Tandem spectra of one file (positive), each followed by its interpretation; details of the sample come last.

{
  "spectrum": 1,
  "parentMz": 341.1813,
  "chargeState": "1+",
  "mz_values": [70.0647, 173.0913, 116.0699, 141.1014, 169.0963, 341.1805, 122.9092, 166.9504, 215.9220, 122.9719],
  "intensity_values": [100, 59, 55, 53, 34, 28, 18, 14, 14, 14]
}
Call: Fragment formulas: 173.0913 C7H13N2O3+, 70.0647 C4H8N+. Likely formula C15H24N4O5 ([M+H]+, ion C15H25N4O5+). Class: Polypeptides. Observed at 9.9 min. Energy setting: 35.
Chance of each structure for C15H24N4O5 [M+H]+: CC(NC(=O)C1CCCN1)C(=O)NCC(=O)N1CCCC1C(=O)O (in silico): 0.23 | something else: 0.77

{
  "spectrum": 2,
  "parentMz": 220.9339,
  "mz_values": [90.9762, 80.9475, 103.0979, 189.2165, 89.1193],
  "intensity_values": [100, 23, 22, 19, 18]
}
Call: No confident match or formula. Observed at 10.3 min. Energy setting: 35.

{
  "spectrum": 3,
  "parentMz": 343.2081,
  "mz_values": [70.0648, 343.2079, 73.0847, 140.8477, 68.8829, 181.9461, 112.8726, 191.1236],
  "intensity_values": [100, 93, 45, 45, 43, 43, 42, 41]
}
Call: Not annotated. Observed at 10.1 min. Energy setting: 35.

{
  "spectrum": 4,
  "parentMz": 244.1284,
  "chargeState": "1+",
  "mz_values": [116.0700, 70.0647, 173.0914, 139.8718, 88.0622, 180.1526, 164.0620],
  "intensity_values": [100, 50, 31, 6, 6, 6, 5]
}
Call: Main product ions: 173.0914 C7H13N2O3+, 116.0700 C5H10NO2+, 70.0647 C4H8N+. The ion is C10H18N3O4+. Observed at 10.2 min. Energy setting: 35.

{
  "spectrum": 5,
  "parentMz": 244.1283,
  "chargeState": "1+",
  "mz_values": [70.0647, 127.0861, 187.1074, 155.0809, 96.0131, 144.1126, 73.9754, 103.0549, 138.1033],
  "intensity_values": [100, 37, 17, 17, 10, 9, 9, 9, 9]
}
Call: Assigned ions: 187.1074 C8H15N2O3+, 127.0861 C6H11N2O+, 70.0647 C4H8N+. The ion is C10H18N3O4+. Observed at 9.9 min. Energy setting: 35.

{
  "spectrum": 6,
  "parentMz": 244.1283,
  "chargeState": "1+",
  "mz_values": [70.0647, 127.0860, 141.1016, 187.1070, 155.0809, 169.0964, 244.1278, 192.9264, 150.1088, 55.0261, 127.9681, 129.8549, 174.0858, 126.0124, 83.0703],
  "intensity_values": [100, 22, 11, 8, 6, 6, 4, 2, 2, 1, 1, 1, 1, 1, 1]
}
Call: Fragments: 187.1070 C8H15N2O3+, 169.0964 C8H13N2O2+, 155.0809 C7H11N2O2+, 141.1016 C7H13N2O+, 127.0860 C6H11N2O+, 70.0647 C4H8N+. Likely formula C10H17N3O4 ([M+H]+, ion C10H18N3O4+). Observed at 9.8 min. Energy setting: 35.
Chance of each structure for C10H17N3O4 [M+H]+: Gly-Pro-Ala, CC(NC(=O)C1CCCN1C(=O)CN)C(=O)O: 0.21 | Pro-Ala-Gly, CC(NC(=O)C1CCCN1)C(=O)NCC(=O)O: 0.05 | something else: 0.74

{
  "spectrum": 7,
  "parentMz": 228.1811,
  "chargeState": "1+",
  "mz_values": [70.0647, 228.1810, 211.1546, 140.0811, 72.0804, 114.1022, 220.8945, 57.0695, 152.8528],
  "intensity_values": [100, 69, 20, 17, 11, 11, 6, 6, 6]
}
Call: Assigned ions: 211.1546 C10H19N4O+, 140.0811 C6H10N3O+, 72.0804 C4H10N+, 70.0647 C4H8N+. Likely formula C10H21N5O ([M+H]+, ion C10H22N5O+). Class: Carboxylic acids and derivatives. Observed at 10.3 min. Energy setting: 35.
Chance of each structure for C10H21N5O [M+H]+: N=C(N)NCCCCNC(=O)C1CCCN1 (in silico): 0.16 | something else: 0.84

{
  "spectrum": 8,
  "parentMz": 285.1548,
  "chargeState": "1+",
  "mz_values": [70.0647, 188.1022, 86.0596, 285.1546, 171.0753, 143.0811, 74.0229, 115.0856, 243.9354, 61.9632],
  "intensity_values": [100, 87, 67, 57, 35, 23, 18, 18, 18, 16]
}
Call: Peaks explained: 188.1022 C7H14N3O3+, 171.0753 C7H11N2O3+, 143.0811 C6H11N2O2+, 86.0596 C4H8NO+, 74.0229 C2H4NO2+, 70.0647 C4H8N+. Likely formula C12H20N4O4 ([M+H]+, ion C12H21N4O4+). Class: Carboxylic acids and derivatives. Observed at 9.9 min. Energy setting: 35.
Chance of each structure for C12H20N4O4 [M+H]+: NC(=O)CNC(=O)C1CC(O)CN1C(=O)C1CCCN1 (in silico): 0.21 | something else: 0.79

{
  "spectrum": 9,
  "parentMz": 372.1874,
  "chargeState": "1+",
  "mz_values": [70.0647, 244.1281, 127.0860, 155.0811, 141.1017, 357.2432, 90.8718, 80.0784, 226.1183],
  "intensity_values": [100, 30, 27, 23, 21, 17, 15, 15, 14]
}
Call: Peaks explained: 244.1281 C10H18N3O4+, 70.0647 C4H8N+. Likely formula C15H25N5O6 ([M+H]+, ion C15H26N5O6+). Class: Polypeptides. Observed at 10.1 min. Energy setting: 35.
Chance of each structure for C15H25N5O6 [M+H]+: CC(NC(=O)CNC(=O)C(C)NC(=O)C1CCCN1C(=O)CN)C(=O)O: 0.47 | something else: 0.53

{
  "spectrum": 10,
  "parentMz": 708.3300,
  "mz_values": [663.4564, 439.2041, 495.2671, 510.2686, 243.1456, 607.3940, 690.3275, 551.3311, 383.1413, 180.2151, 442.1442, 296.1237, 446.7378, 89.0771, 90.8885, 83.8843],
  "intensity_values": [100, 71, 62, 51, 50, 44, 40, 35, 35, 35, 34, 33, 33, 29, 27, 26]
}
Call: Unassigned. Observed at 9.9 min. Energy setting: 35.

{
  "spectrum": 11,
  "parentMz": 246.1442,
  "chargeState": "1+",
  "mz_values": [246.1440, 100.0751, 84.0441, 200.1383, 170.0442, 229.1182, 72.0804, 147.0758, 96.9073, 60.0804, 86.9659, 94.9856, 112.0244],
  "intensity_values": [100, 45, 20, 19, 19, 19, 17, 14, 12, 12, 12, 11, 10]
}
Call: Fragments: 200.1383 C9H18N3O2+, 100.0751 C5H10NO+, 84.0441 C4H6NO+, 72.0804 C4H10N+. The ion is C10H20N3O4+. Class: Carboxylic acids and derivatives. Observed at 10.1 min. Energy setting: 35.

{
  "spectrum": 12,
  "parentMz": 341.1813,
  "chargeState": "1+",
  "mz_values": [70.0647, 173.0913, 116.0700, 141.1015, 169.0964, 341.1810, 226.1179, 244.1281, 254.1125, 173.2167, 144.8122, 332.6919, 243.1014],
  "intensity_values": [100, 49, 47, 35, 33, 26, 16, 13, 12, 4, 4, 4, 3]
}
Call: Fragment formulas: 173.0913 C7H13N2O3+, 141.1015 C7H13N2O+, 116.0700 C5H10NO2+, 70.0647 C4H8N+. Likely formula C15H24N4O5 ([M+H]+, ion C15H25N4O5+). Class: Polypeptides. Observed at 9.9 min. Energy setting: 35.
Chance of each structure for C15H24N4O5 [M+H]+: CC(NC(=O)C1CCCN1)C(=O)NCC(=O)N1CCCC1C(=O)O (in silico): 0.23 | something else: 0.77

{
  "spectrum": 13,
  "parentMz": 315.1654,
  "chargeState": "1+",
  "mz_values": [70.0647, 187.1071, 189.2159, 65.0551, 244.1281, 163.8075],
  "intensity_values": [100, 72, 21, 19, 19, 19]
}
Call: Assigned ions: 244.1281 C10H18N3O4+, 187.1071 C8H15N2O3+, 70.0647 C4H8N+. Likely formula C13H22N4O5 ([M+H]+, ion C13H23N4O5+). Class: Polypeptides. Observed at 9.9 min. Energy setting: 35.
Chance of each structure for C13H22N4O5 [M+H]+: CC(N)C(=O)NCC(=O)N1CCCC1C(=O)NC(C)C(=O)O (in silico): 0.21 | something else: 0.79

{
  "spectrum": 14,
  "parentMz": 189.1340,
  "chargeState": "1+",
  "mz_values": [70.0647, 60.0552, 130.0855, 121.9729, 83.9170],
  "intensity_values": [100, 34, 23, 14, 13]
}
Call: Main product ions: 130.0855 C6H12NO2+, 70.0647 C4H8N+. Likely formula C7H16N4O2 ([M+H]+, ion C7H17N4O2+). Class: Carboxylic acids and derivatives. Observed at 10.3 min. Energy setting: 35.
Chance of each structure for C7H16N4O2 [M+H]+: Arginine methyl ester, COC(=O)C(N)CCCN=C(N)N: 0.22 | something else: 0.78

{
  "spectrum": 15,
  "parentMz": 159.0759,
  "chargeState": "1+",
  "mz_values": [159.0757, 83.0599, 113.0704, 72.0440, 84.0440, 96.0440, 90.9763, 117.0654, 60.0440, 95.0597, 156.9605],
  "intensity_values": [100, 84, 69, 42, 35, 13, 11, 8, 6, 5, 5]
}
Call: Main product ions: 113.0704 C5H9N2O+, 83.0599 C4H7N2+. C6H10N2O3, [M+H]+: 5-hydroxyectoine or an isomer (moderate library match). CC1=NC(C(=O)O)C(O)CN1. (Carboxylic acids and derivatives). Observed at 10.2 min. Energy setting: 35.

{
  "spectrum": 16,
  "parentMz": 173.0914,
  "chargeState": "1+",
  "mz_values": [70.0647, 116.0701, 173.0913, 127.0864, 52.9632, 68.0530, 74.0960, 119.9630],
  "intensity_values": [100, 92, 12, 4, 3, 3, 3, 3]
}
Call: Peaks explained: 116.0701 C5H10NO2+, 70.0647 C4H8N+. The ion is C7H13N2O3+. Class: Carboxylic acids and derivatives. Observed at 10.2 min. Energy setting: 35.

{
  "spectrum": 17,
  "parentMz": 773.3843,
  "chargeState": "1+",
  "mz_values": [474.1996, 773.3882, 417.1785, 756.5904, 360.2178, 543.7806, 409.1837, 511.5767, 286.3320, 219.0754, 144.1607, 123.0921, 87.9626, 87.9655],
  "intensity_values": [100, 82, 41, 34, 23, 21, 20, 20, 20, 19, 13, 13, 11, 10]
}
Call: Unassigned. Observed at 10.2 min. Energy setting: 35.

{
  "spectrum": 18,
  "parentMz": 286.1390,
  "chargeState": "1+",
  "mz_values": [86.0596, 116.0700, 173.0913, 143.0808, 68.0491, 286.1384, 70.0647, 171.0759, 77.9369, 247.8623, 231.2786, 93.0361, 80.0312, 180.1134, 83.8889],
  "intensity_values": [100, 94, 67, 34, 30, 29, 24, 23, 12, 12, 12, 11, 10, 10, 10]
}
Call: Main product ions: 173.0913 C7H13N2O3+, 143.0808 C6H11N2O2+, 116.0700 C5H10NO2+, 86.0596 C4H8NO+, 70.0647 C4H8N+, 68.0491 C4H6N+. Likely formula C12H19N3O5 ([M+H]+, ion C12H20N3O5+). Class: Carboxylic acids and derivatives. Observed at 10.3 min. Energy setting: 35.
Chance of each structure for C12H19N3O5 [M+H]+: O=C(NCC(=O)N1CCCC1C(=O)O)C1CC(O)CN1 (in silico): 0.22 | something else: 0.78

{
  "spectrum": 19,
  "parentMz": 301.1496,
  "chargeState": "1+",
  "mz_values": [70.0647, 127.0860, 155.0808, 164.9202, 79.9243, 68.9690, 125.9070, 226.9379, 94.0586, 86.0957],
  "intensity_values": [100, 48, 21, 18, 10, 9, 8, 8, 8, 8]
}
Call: Likely formula C12H20N4O5 ([M+H]+, ion C12H21N4O5+). Observed at 10.1 min. Energy setting: 35.
Chance of each structure for C12H20N4O5 [M+H]+: CC(NC(=O)C1CCCN1C(=O)CN)C(=O)NCC(=O)O (in silico): 0.14 | something else: 0.86

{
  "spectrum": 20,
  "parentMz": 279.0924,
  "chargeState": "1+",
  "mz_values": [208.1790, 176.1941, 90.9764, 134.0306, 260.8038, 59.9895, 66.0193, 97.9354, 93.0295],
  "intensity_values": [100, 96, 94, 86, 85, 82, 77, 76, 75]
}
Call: No confident match or formula. Observed at 9.9 min. Energy setting: 35.

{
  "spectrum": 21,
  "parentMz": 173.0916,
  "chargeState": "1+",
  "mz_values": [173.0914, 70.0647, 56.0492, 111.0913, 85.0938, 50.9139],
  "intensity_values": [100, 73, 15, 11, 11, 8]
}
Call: Main product ions: 111.0913 C6H11N2+, 70.0647 C4H8N+, 56.0492 C3H6N+. The ion is C7H13N2O3+. Class: Carboxylic acids and derivatives. Possibly formed in the source. Observed at 9.9 min. Energy setting: 35.

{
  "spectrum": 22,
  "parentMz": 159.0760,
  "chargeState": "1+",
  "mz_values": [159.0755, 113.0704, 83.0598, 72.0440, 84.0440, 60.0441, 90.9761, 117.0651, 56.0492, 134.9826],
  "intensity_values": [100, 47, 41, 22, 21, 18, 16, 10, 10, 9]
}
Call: Fragments: 117.0651 C4H9N2O2+, 113.0704 C5H9N2O+, 84.0440 C4H6NO+, 83.0598 C4H7N2+, 72.0440 C3H6NO+, 60.0441 C2H6NO+. Likely formula C6H10N2O3 ([M+H]+, ion C6H11N2O3+). Observed at 10.1 min. Energy setting: 35.
Chance of each structure for C6H10N2O3 [M+H]+: 5-hydroxyectoine, CC1=NC(C(=O)O)C(O)CN1: 0.42 | something else: 0.58

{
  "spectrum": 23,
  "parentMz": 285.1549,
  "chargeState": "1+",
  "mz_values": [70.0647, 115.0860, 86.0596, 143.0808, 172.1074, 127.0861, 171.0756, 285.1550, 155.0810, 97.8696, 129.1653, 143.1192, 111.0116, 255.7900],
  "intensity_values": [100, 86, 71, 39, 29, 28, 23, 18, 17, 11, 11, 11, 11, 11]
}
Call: Fragments: 143.0808 C6H11N2O2+, 115.0860 C5H11N2O+, 86.0596 C4H8NO+, 70.0647 C4H8N+. Likely formula C12H20N4O4 ([M+H]+, ion C12H21N4O4+). Observed at 9.9 min. Energy setting: 35.
Chance of each structure for C12H20N4O4 [M+H]+: NC(=O)C1CCCN1C(=O)CNC(=O)C1CC(O)CN1 (in silico): 0.21 | something else: 0.79

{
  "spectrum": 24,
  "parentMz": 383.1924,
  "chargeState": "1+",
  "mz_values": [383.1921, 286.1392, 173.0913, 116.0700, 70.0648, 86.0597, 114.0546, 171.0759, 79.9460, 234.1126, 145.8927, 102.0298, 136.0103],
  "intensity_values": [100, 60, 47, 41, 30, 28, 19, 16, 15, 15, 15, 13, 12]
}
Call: Assigned ions: 286.1392 C12H20N3O5+, 173.0913 C7H13N2O3+, 116.0700 C5H10NO2+. Likely formula C17H26N4O6 ([M+H]+, ion C17H27N4O6+). Observed at 10.3 min. Energy setting: 35.
Chance of each structure for C17H26N4O6 [M+H]+: O=C(O)C1CCCN1C(=O)CNC(=O)C1CC(O)CN1C(=O)C1CCCN1 (in silico): 0.20 | something else: 0.80

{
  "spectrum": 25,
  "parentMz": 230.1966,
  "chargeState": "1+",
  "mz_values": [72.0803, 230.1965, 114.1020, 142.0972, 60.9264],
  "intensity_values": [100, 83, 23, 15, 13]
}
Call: Likely formula C10H23N5O ([M+H]+, ion C10H24N5O+). Class: Carboxylic acids and derivatives. Observed at 10.1 min. Energy setting: 35.
Chance of each structure for C10H23N5O [M+H]+: CC(C)C(N)C(=O)NCCCCNC(=N)N (in silico): 0.15 | CC(C)C(NC(=O)C(N)CCCN)C(=N)N: 0.04 | N=C(NCCCCN)NCCCCNC=O (in silico): 0.03 | something else: 0.78

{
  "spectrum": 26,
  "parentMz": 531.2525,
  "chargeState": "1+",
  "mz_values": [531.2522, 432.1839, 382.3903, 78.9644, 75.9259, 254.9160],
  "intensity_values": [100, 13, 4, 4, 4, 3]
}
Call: Unassigned. Observed at 10.0 min. Energy setting: 35.

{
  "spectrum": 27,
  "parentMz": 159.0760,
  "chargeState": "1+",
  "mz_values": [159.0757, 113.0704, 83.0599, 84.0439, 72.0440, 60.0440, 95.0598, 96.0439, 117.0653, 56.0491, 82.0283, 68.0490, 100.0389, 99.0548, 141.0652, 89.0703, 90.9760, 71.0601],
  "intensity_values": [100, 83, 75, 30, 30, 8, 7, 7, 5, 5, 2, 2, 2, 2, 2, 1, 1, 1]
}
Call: Main product ions: 113.0704 C5H9N2O+, 84.0439 C4H6NO+, 83.0599 C4H7N2+. Putatively 5-hydroxyectoine (C6H10N2O3, [M+H]+): CC1=NC(C(=O)O)C(O)CN1 Isomers are not excluded. Belongs to Organic acids and derivatives > Carboxylic acids and derivatives. Observed at 10.2 min. Energy setting: 35.

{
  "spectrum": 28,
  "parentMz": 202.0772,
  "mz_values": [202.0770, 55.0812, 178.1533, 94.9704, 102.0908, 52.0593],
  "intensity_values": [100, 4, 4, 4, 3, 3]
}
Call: Unassigned. Observed at 9.9 min. Energy setting: 35.

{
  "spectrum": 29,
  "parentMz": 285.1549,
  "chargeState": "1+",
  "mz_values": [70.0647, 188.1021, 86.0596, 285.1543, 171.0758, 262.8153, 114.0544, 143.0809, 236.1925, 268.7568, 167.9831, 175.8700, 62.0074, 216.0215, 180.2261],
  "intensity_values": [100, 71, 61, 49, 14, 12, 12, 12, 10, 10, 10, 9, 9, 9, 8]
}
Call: Fragment formulas: 188.1021 C7H14N3O3+, 70.0647 C4H8N+. Likely formula C12H20N4O4 ([M+H]+, ion C12H21N4O4+). Class: Carboxylic acids and derivatives. Observed at 10.0 min. Energy setting: 35.
Chance of each structure for C12H20N4O4 [M+H]+: NC(=O)CNC(=O)C1CC(O)CN1C(=O)C1CCCN1 (in silico): 0.21 | something else: 0.79

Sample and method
Species: Homo sapiens
Instrument: Obitrap ID-X Tribrid
Study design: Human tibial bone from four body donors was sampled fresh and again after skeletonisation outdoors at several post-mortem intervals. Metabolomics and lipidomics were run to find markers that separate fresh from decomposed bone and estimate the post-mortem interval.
Clinical group: deceased body donor
Time: 790 days post-mortem
Material: tibial bone
Decomposition stage: Skeletonised
Method: HILIC, positive ESI, metabolomics
Dataset: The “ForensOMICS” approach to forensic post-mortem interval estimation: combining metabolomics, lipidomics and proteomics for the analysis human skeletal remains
